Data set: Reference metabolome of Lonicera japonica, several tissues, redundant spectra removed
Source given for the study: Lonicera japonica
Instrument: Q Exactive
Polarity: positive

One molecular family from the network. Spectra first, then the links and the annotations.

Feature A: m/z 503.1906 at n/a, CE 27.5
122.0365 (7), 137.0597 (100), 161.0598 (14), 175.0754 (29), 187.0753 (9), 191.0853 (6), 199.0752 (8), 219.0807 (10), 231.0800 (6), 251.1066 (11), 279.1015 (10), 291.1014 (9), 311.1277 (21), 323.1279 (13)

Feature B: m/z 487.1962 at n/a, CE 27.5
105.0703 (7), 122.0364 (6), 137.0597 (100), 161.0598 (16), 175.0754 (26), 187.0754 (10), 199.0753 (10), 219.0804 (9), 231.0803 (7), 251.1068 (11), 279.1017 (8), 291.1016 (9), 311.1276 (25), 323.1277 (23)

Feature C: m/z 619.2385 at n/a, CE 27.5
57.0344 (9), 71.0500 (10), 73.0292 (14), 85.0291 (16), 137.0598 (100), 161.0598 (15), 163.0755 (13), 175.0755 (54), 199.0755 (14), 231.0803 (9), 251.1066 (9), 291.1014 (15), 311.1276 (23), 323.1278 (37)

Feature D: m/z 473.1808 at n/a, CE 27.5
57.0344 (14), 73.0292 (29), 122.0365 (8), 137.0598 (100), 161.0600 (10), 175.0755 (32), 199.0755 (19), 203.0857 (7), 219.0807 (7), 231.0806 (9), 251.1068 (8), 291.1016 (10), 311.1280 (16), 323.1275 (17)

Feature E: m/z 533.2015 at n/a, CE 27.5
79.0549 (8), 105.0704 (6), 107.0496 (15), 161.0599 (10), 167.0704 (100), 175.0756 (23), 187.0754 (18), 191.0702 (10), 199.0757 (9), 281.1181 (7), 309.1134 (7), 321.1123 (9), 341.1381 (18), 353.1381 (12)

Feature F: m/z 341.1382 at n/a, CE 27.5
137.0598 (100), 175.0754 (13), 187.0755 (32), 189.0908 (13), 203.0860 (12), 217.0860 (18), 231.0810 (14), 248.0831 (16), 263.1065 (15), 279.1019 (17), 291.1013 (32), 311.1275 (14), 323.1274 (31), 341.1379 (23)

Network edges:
A vs B: delta m/z 15.9944, +O
C vs A: delta m/z 116.0479, +C5H8O3
A vs D: delta m/z 30.0098, +CH2O
E vs A: delta m/z 30.0109, +CH2O
A vs F: delta m/z 162.0524, +C6H10O5

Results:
A: Level 2: Dehydrodiconiferyl alcohol 4-O-beta-D-glucopyranoside | C26H32O11 | [M+H-H2O]+ | COc1cc(C2Oc3c(OC)cc(C=CCO)cc3C2CO)ccc1OC1OC(CO)C(O)C(O)C1O Regioisomers cannot be ruled out by MS2. Belongs to 2-arylbenzofuran flavonoids.
B: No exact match. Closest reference: Dehydrodiconiferyl alcohol 4-O-beta-D-glucopyranoside, COc1cc(C2Oc3c(OC)cc(C=CCO)cc3C2CO)ccc1OC1OC(CO)C(O)C(O)C1O ([M+H-H2O]+ 503.1912), shifted by -15.9949 (-O). That gives C26H31O9+. The link is tentative.
C: Composition C31H39O13+; not identified further.
D: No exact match. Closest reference: Dehydrodiconiferyl alcohol 4-O-beta-D-glucopyranoside, COc1cc(C2Oc3c(OC)cc(C=CCO)cc3C2CO)ccc1OC1OC(CO)C(O)C(O)C1O ([M+H-H2O]+ 503.1912), shifted by -30.0106 (-CH2O). Ion formula C25H29O9+. The link is tentative.
E: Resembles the [M+H-H2O]+ spectrum of Dehydrodiconiferyl alcohol 4-O-beta-D-glucopyranoside (COc1cc(C2Oc3c(OC)cc(C=CCO)cc3C2CO)ccc1OC1OC(CO)C(O)C(O)C1O, m/z 503.1912); the precursor differs by +CH2O. That gives C27H33O11+. The formula is firmer than the structure.
F: Composition C20H21O5+; not identified further.
